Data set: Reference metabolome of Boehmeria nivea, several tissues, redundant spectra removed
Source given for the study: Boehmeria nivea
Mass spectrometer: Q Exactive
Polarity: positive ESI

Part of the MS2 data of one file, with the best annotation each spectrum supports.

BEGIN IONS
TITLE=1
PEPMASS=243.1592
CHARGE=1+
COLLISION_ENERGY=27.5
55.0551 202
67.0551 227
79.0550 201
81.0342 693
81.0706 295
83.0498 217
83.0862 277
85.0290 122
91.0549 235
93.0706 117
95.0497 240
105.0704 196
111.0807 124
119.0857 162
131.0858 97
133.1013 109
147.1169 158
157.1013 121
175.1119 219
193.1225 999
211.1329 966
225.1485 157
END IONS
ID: Fragments: 211.1329 C12H19O3+, 193.1225 C12H17O2+. Level 3: related to the [M+H]+ ion of methyl (2E,6E,10R)-10,11-dihydroxy-3,7,11-trimethyldodeca-2,6-dienoate, COC(=O)C=C(C)CCC=C(C)CCC(O)C(C)(C)O, with -C3H6 (-42.0470 Da). Likely C13H22O4, observed as [M+H]+. The formula is firmer than the structure.

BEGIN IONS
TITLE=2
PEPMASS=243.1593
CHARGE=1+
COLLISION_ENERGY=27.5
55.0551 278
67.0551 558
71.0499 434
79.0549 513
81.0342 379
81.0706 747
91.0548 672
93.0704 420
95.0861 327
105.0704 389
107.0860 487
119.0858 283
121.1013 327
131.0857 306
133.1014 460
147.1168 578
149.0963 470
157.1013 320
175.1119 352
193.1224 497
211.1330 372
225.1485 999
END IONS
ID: Likely formula C13H22O4 ([M+H]+, ion C13H23O4+).

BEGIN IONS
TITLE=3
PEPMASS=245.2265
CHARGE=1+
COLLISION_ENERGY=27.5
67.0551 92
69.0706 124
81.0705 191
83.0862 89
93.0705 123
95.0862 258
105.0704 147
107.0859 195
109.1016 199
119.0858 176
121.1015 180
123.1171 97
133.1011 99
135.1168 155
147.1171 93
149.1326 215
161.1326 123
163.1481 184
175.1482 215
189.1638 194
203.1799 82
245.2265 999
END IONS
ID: Peaks explained: 189.1638 C14H21+, 175.1482 C13H19+, 149.1326 C11H17+, 109.1016 C8H13+, 107.0859 C8H11+, 95.0862 C7H11+. Composition C18H29+; not identified further.

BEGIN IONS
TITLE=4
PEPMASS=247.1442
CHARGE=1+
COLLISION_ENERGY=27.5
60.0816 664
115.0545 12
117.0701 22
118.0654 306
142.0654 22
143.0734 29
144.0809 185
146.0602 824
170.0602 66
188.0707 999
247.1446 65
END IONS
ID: Putatively Hypaphorine (C14H18N2O2, [M+H]+): C[N+](C)(C)C(Cc1c[nH]c2ccccc12)C(=O)[O-]. Class: Organic acids and derivatives / Carboxylic acids and derivatives.

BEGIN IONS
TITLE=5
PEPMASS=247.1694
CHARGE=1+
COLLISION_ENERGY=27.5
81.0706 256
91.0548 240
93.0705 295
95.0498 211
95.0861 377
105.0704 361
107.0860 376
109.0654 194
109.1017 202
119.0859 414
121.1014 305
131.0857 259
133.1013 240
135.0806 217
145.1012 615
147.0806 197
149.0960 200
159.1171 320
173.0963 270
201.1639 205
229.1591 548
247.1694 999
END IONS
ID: Composition C16H23O2+; not identified further.

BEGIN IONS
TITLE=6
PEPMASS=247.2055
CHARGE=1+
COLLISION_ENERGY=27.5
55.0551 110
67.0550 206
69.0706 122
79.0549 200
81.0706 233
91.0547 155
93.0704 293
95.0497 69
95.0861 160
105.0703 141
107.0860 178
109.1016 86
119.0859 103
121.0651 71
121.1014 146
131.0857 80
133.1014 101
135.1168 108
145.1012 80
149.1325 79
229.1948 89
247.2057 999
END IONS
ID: Peaks explained: 93.0704 C7H9+, 81.0706 C6H9+. Composition C17H27O+; not identified further.

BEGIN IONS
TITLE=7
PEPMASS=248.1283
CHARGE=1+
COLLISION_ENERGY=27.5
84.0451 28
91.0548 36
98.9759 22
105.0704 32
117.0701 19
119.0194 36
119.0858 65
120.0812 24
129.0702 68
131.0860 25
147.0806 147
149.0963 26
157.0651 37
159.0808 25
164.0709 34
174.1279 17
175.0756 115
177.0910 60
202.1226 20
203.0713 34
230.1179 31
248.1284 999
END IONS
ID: Likely formula C14H17NO3 ([M+H]+, ion C14H18NO3+).

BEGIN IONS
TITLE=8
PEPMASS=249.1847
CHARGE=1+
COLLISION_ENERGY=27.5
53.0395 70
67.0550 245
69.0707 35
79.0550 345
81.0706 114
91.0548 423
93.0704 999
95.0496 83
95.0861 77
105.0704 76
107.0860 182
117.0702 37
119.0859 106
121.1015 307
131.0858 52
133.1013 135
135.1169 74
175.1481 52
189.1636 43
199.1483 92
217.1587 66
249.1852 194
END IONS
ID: Peaks explained: 121.1015 C9H13+, 107.0860 C8H11+, 93.0704 C7H9+, 91.0548 C7H7+, 79.0550 C6H7+, 67.0550 C5H7+. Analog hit: FA 18:4 | [M+H]+ | delta -28.0313 | -C2H4. So [M+H]+ of C16H24O2. Suggests C2H4 fewer (chain two carbons shorter). The scaffold is a hypothesis.

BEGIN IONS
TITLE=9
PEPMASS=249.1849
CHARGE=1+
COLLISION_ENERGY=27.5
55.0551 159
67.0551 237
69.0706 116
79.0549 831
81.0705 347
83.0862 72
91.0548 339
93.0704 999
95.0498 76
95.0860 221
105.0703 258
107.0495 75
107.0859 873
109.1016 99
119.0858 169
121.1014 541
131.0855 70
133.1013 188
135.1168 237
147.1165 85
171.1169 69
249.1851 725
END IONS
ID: Level 3: related to FA 18:4, with -C2H4 (-28.0313 Da). Likely C16H24O2, observed as [M+H]+. Likely change: C2H4 fewer (chain two carbons shorter). The scaffold is a hypothesis.

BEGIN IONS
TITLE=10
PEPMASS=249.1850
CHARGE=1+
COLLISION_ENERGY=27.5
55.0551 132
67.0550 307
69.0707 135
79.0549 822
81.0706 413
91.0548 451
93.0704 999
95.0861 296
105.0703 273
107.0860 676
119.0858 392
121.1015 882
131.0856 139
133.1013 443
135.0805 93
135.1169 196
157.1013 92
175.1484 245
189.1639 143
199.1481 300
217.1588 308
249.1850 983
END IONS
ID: Composition C16H25O2+; not identified further.

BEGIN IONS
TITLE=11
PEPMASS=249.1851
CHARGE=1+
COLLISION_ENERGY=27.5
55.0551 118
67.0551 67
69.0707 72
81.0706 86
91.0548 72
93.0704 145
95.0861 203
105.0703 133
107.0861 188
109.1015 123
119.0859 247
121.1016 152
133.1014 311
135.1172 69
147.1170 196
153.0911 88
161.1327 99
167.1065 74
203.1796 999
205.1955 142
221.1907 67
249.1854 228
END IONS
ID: Fragment formulas: 203.1796 C15H23+, 133.1014 C10H13+, 119.0859 C9H11+, 95.0861 C7H11+. Likely formula C16H24O2 ([M+H]+, ion C16H25O2+).

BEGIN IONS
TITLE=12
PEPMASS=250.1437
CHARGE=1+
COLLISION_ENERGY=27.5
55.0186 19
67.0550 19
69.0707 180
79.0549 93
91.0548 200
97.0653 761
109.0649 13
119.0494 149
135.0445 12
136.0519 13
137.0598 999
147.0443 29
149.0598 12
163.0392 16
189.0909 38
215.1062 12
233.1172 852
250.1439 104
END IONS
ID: Composition C14H20NO3+; not identified further.

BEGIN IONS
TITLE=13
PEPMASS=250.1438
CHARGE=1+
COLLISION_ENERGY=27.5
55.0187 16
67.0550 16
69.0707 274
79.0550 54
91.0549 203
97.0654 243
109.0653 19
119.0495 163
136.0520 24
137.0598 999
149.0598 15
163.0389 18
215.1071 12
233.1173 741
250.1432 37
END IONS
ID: Main product ions: 233.1173 C14H17O3+, 137.0598 C8H9O2+. Composition C14H20NO3+; not identified further.

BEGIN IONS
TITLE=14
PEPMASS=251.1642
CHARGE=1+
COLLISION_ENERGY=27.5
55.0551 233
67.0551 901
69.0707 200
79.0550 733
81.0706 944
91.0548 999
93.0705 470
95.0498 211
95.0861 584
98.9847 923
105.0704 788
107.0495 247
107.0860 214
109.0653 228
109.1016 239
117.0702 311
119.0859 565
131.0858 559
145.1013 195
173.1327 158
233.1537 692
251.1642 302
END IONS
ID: Composition C15H23O3+; not identified further.

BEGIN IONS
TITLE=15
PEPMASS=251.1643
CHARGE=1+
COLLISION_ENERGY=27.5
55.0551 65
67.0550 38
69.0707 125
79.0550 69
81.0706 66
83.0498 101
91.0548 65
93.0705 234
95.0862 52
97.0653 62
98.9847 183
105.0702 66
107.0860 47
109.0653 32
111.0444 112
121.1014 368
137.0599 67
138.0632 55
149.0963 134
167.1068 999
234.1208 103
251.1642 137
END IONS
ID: Fragments: 167.1068 C10H15O2+, 149.0963 C10H13O+, 121.1014 C9H13+, 111.0444 C6H7O2+, 93.0705 C7H9+, 69.0707 C5H9+. Composition C15H23O3+; not identified further.

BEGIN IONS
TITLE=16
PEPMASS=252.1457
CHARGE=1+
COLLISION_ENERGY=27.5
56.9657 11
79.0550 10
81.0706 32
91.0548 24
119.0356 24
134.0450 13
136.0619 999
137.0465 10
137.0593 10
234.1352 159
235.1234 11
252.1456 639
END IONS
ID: Peaks explained: 234.1352 C11H16N5O+, 136.0619 C5H6N5+. Likely formula C11H17N5O2 ([M+H]+, ion C11H18N5O2+). Likely class: Imidazopyrimidines.

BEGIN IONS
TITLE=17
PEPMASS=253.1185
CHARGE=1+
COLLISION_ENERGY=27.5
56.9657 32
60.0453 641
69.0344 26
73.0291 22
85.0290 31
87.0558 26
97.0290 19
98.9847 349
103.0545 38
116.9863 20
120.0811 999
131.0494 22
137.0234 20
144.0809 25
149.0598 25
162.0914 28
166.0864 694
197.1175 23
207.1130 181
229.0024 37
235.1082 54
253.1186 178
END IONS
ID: Fragment formulas: 207.1130 C11H15N2O2+, 166.0864 C9H12NO2+, 120.0811 C8H10N+, 60.0453 C2H6NO+. Ser-phe, NC(CO)C(=O)NC(Cc1ccccc1)C(=O)O or a close isomer (C12H16N2O4, [M+H]+). Likely class: Carboxylic acids and derivatives.
Structure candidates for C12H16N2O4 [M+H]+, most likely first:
Ser-phe, NC(CO)C(=O)NC(Cc1ccccc1)C(=O)O, p=91%
other, p=9%

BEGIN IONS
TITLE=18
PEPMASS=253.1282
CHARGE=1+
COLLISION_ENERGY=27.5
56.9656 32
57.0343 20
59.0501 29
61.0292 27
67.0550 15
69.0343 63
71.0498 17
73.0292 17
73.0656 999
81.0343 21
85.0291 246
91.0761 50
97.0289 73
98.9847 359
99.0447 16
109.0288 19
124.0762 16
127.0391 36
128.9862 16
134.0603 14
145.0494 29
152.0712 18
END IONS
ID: Likely formula C10H20O7 ([M+H]+, ion C10H21O7+).

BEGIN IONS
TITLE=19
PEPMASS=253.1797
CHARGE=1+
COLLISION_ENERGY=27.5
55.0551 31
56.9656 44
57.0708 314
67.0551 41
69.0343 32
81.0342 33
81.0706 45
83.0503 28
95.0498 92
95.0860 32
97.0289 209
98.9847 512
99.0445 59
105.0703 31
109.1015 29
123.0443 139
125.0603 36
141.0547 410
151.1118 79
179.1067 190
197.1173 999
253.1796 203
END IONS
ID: Assigned ions: 197.1173 C11H17O3+, 141.0547 C7H9O3+, 57.0708 C4H9+. Likely formula C15H24O3 ([M+H]+, ion C15H25O3+).
Structure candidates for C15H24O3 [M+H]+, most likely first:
5,7-ditert-butyl-8-oxabicyclo[3.2.1]octane-3,6-dione, CC(C)(C)C1C(=O)C2(C(C)(C)C)CC(=O)CC1O2, p=9%
CC(C)(C)CC(=O)C=CC=CC(=O)OC(C)(C)C (in silico), p=4%
other, p=87%

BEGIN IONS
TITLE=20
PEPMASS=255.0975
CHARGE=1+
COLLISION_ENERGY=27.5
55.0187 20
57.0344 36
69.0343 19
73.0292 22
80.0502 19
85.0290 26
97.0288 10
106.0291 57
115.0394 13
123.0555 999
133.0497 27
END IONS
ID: Fragment formulas: 123.0555 C6H7N2O+, 106.0291 C6H4NO+, 57.0344 C3H5O+. Putatively Nicotinamide riboside (C11H15N2O5, [M]+): NC(=O)c1ccc[n+](C2OC(CO)C(O)C2O)c1. Class: Organooxygen compounds.
